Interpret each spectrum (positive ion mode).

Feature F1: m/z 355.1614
peakList = [(70.0654, 15, "C4H8N+"), (84.0445, 29, "C4H6NO+"), (84.0809, 2), (116.0708, 100, "C5H10NO2+"), (117.0741, 5), (129.0661, 28, "C5H9N2O2+"), (195.0770, 4), (212.1033, 7, "C9H14N3O3+"), (227.1028, 4), (240.0980, 12, "C10H14N3O4+")]
Interpretation: C15H23N4O6+; most likely C15H22N4O6 as [M+H]+. No structure assigned. Class: Polypeptides. Retention 33 s.
Possible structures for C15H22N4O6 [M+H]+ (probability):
  NC(=O)CCC(NC(=O)C1CCC(=O)N1)C(=O)N1CCCC1C(=O)O (in silico) (22%)
  other (78%)

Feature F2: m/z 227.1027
peakList = [(70.0654, 39, "C4H8N+ pyrrolinium (proline/pyrrolidine immonium)"), (71.0688, 2), (72.0811, 4, "C4H10N+"), (84.0445, 61, "C4H6NO+ from *C1CCC(=O)N1"), (84.0809, 3, "C5H10N+"), (100.1122, 6), (116.0708, 100, "C5H10NO2+"), (117.0741, 6), (181.0974, 13, "C9H13N2O2+"), (183.1131, 7, "C9H15N2O2+"), (209.0922, 9, "C10H13N2O3+"), (211.1077, 5), (227.1026, 28, "C10H15N2O4+ precursor")]
Interpretation: C10H14N2O4, seen as [M+H]+. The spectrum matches PyroGlu-Pro, O=C1CCC(C(=O)N2CCCC2C(=O)O)N1 (MSI level 2). Belongs to Organic acids and derivatives / Carboxylic acids and derivatives. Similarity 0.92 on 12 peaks. Retention 32 s.

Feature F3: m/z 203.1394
peakList = [(85.0286, 18, "C4H5O2+"), (86.0965, 100, "C5H12N+"), (88.0393, 9, "C3H6NO2+"), (103.0131, 13, "C2H3N2O3+"), (103.0391, 68, "C4H7O3+"), (121.0650, 63, "C8H9O+"), (123.0806, 22), (132.1022, 96, "C6H14NO2+"), (147.0031, 20), (156.1384, 15), (157.1337, 28, "C8H17N2O+"), (158.1176, 10, "C8H16NO2+"), (167.0706, 12), (179.9909, 9)]
Interpretation: C9H19N2O3+; most likely C9H18N2O3 as [M+H]+. No structure assigned. Retention 32 s.

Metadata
Source: Mus musculus
MS platform: Q Exactive
Material: feces
Treatment: mono-colonized with Bifidobacterium longum
Dataset: Mono-Colonized GF Reporter Mice
MassIVE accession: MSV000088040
